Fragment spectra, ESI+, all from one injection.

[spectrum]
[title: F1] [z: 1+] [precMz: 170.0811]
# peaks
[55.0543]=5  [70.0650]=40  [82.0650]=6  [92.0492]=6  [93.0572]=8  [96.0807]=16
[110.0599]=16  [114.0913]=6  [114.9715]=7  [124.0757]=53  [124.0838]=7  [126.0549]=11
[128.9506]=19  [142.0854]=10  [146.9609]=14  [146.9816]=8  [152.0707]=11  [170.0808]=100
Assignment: The ion is C8H12NO3+. May be an in-source fragment. (p = 0.99). Retention 135 s.
Peaks: 55.0543: C4H7+ | 70.0650: C4H8N+ | 82.0650: C5H8N+ (C3H4O3 lost) | 92.0492: C6H6N+ (C2H6O3 lost) | 93.0572: C6H7N+• | 96.0807: C6H10N+ (C2H2O3 lost) | 110.0599: C6H8NO+ (C2H4O2 lost) | 114.0913: C6H12NO+ (C2O2 lost) | 124.0757: C7H10NO+ (CH2O2 lost) | 126.0549: C6H8NO2+ (C2H4O lost) | 142.0854: C7H12NO2+ (CO lost) | 152.0707: C8H10NO2+ (H2O lost) | 170.0808: precursor

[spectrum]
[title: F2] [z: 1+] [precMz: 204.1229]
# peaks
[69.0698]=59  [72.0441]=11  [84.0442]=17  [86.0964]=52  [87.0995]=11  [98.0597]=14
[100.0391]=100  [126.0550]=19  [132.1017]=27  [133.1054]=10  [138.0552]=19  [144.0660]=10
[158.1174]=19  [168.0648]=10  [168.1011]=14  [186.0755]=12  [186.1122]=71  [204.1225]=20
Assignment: The ion is C9H18NO4+. Likely class: Fatty Acyls. (p = 1.00). Retention 135 s.
Peaks: 69.0698: C5H9+ | 72.0441: C3H6NO+ | 84.0442: C4H6NO+ | 86.0964: C5H12N+ | 98.0597: C5H8NO+ | 100.0391: C4H6NO2+ | 126.0550: C6H8NO2+ (C3H10O2 lost) | 132.1017: C6H14NO2+ (C3H4O2 lost) | 138.0552: C7H8NO2+ (C2H10O2 lost) | 144.0660: C6H10NO3+ (C3H8O lost) | 158.1174: C8H16NO2+ (CH2O2 lost) | 168.1011: C9H14NO2+ (2 H2O lost) | 186.1122: C9H16NO3+ (H2O lost) | 204.1225: precursor

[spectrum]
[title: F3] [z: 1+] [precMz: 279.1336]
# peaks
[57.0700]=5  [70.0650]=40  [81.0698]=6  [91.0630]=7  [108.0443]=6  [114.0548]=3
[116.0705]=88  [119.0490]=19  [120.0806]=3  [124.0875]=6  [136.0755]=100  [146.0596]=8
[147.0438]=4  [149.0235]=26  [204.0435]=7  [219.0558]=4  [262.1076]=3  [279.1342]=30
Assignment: Tentative: tyrosyl-proline (C14H18N2O4, [M+H]+), c1cc(O)ccc1CC(N)C(=O)N1CCCC1C(=O)O, or a close isomer. Retention 138 s.
Peaks: 70.0650: C4H8N+ | 114.0548: C5H8NO2+ | 116.0705: C5H10NO2+ | 119.0490: C8H7O+ | 136.0755: C8H10NO+ | 147.0438: C9H7O2+ | 262.1076: C14H16NO4+ (NH3 lost) | 279.1342: precursor

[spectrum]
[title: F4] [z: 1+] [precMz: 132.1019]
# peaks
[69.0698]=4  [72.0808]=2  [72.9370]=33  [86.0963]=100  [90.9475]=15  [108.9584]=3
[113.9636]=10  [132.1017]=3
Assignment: Ion C6H14NO2+, likely [M+H]+ of C6H13NO2; structure open. Likely class: Carboxylic acids and derivatives. (p = 0.97). Retention 139 s.
Chance of each structure for C6H13NO2 [M+H]+: Isoleucine, CCC(C)C(N)C(=O)O (30%) | Leucine, CC(C)CC(N)C(=O)O (6%) | not listed (64%)
Peaks: 86.0963: C5H12N+ (CH2O2 lost) | 132.1017: precursor

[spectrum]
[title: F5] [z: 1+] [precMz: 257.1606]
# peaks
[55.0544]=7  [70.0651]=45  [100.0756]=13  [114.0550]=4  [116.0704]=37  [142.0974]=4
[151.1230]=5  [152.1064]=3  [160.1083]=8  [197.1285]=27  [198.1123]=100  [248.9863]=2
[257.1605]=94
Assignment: Ion C11H21N4O3+, likely [M+H]+ of C11H20N4O3; structure open. Likely class: Carboxylic acids and derivatives. (p = 1.00). Retention 141 s.
Chance of each structure for C11H20N4O3 [M+H]+: N=C(N)NCCCCC(=O)N1CCCC1C(=O)O (in silico) (20%) | not listed (80%)
Peaks: 55.0544: C4H7+ | 70.0651: C4H8N+ | 100.0756: C5H10NO+ | 114.0550: C5H8NO2+ | 116.0704: C5H10NO2+ | 142.0974: C6H12N3O+ | 151.1230: C9H15N2+ | 160.1083: C6H14N3O2+ (C5H7NO lost) | 197.1285: C10H17N2O2+ (CH4N2O lost) | 198.1123: C10H16NO3+ (CH5N3 lost) | 257.1605: precursor

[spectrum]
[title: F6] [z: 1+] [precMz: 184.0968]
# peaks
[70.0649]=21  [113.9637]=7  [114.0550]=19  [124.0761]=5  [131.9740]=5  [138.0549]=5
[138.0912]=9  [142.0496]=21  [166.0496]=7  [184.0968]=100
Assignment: The ion is C9H14NO3+. May be an in-source fragment. (p = 0.99). Retention 142 s.
Peaks: 70.0649: C4H8N+ | 114.0550: C5H8NO2+ (C4H6O lost) | 124.0761: C7H10NO+ (C2H4O2 lost) | 138.0549: C7H8NO2+ (C2H6O lost) | 138.0912: C8H12NO+ (CH2O2 lost) | 142.0496: C6H8NO3+ (C3H6 lost) | 184.0968: precursor

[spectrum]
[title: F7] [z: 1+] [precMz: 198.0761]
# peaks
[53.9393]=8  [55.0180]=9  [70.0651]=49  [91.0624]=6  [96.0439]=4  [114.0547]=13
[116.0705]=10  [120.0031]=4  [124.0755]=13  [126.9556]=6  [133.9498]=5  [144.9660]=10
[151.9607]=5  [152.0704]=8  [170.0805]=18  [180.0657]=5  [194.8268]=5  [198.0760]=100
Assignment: The ion is C9H12NO4+. (p = 1.00). Retention 143 s.
Peaks: 55.0180: C3H3O+ | 70.0651: C4H8N+ | 96.0439: C5H6NO+ | 114.0547: C5H8NO2+ (C4H4O2 lost) | 116.0705: C5H10NO2+ (C4H2O2 lost) | 124.0755: C7H10NO+ (C2H2O3 lost) | 152.0704: C8H10NO2+ (CH2O2 lost) | 170.0805: C8H12NO3+ (CO lost) | 180.0657: C9H10NO3+ (H2O lost) | 198.0760: precursor

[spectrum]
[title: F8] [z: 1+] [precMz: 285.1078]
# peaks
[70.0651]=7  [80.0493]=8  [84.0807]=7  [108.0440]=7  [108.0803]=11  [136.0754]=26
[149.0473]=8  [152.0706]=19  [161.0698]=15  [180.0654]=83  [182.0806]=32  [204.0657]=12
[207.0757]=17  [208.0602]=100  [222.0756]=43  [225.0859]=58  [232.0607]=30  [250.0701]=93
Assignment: The ion is C12H17N2O6+. (p = 0.99). Retention 145 s.
Peaks: 70.0651: C4H8N+ | 80.0493: C5H6N+ | 84.0807: C5H10N+ | 108.0440: C6H6NO+ | 108.0803: C7H10N+ | 136.0754: C8H10NO+ | 152.0706: C8H10NO2+ | 161.0698: C9H9N2O+ | 180.0654: C9H10NO3+ | 182.0806: C9H12NO3+ | 204.0657: C11H10NO3+ (CH7NO3 lost) | 207.0757: C10H11N2O3+ (C2H6O3 lost) | 208.0602: C10H10NO4+ (C2H7NO2 lost) | 222.0756: C11H12NO4+ (CH5NO2 lost) | 225.0859: C10H13N2O4+ (C2H4O2 lost) | 232.0607: C12H10NO4+ (2 H2O + NH3 lost) | 250.0701: C12H12NO5+ (H2O + NH3 lost)

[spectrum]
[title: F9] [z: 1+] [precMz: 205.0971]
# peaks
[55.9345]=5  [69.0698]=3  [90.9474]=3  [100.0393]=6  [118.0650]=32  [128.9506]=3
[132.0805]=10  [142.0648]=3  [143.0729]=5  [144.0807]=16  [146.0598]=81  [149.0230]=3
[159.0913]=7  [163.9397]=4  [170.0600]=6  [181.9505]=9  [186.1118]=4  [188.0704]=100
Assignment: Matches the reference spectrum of Tryptophan. Formula C11H12N2O2, ion [M+H]+, structure NC(Cc1c[nH]c2ccccc12)C(=O)O. Ambiguous: O=C(O)CNCc1c[nH]c2ccccc12 fits too. (Organoheterocyclic compounds / Indoles and derivatives). Retention 155 s.
Peaks: 118.0650: C8H8N+ (C3H5NO2 lost) | 132.0805: C9H10N+ (C2H3NO2 lost) | 142.0648: C10H8N+ (CH5NO2 lost) | 144.0807: C10H10N+ (CH3NO2 lost) | 146.0598: C9H8NO+ (C2H5NO lost) | 159.0913: C10H11N2+ (CH2O2 lost) | 170.0600: C11H8NO+ (H2O + NH3 lost) | 188.0704: C11H10NO2+ (NH3 lost)

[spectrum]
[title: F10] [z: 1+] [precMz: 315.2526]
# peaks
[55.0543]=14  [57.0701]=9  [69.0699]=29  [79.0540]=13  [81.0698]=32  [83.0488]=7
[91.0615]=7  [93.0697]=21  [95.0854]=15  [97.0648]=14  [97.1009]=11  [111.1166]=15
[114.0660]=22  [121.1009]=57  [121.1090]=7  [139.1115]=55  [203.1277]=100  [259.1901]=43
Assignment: Putatively Dibutyl sebacate (C18H34O4, [M+H]+): CCCCOC(=O)CCCCCCCCC(=O)OCCCC. Retention 161 s.
Peaks: 55.0543: C4H7+ | 57.0701: C4H9+ (*CCCC) | 69.0699: C5H9+ | 79.0540: C6H7+ | 81.0698: C6H9+ | 83.0488: C5H7O+ | 93.0697: C7H9+ | 95.0854: C7H11+ | 97.0648: C6H9O+ | 97.1009: C7H13+ | 111.1166: C8H15+ | 121.1009: C9H13+ | 139.1115: C9H15O+ | 203.1277: C10H19O4+ | 259.1901: C14H27O4+ (*OC(=O)CCCCCCCCC(=O)OCCCC)

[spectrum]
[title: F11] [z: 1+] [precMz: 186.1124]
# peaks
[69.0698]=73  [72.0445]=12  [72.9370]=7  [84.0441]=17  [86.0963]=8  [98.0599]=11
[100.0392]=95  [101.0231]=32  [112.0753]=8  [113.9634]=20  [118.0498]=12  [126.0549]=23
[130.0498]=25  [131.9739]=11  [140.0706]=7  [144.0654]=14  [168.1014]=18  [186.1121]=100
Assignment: The ion is C9H16NO3+. (p = 0.99). Retention 162 s.
Peaks: 69.0698: C5H9+ | 72.0445: C3H6NO+ | 84.0441: C4H6NO+ | 86.0963: C5H12N+ | 98.0599: C5H8NO+ (C4H8O2 lost) | 100.0392: C4H6NO2+ (C5H10O lost) | 101.0231: C4H5O3+ (C5H11N lost) | 112.0753: C6H10NO+ (C3H6O2 lost) | 118.0498: C4H8NO3+ (C5H8 lost) | 126.0549: C6H8NO2+ (C3H8O lost) | 130.0498: C5H8NO3+ (C4H8 lost) | 140.0706: C7H10NO2+ (C2H6O lost) | 144.0654: C6H10NO3+ (C3H6 lost) | 168.1014: C9H14NO2+ (H2O lost) | 186.1121: precursor

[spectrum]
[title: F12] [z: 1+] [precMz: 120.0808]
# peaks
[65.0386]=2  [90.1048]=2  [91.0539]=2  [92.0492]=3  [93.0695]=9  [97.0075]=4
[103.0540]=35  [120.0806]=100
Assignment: The ion is C8H10N+. Likely class: Organonitrogen compounds. (p = 1.00). Retention 164 s.
Peaks: 65.0386: C5H5+ (C3H5N lost) | 91.0539: C7H7+ (CH3N lost) | 92.0492: C6H6N+ (C2H4 lost) | 93.0695: C7H9+ (HCN lost) | 103.0540: C8H7+ (NH3 lost) | 120.0806: precursor

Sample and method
Organism: Mus musculus
Acquired on: Q Exactive
Extract: 70% methanol
Material: feces
Study: BAAT knockout mouse metabolome
Repository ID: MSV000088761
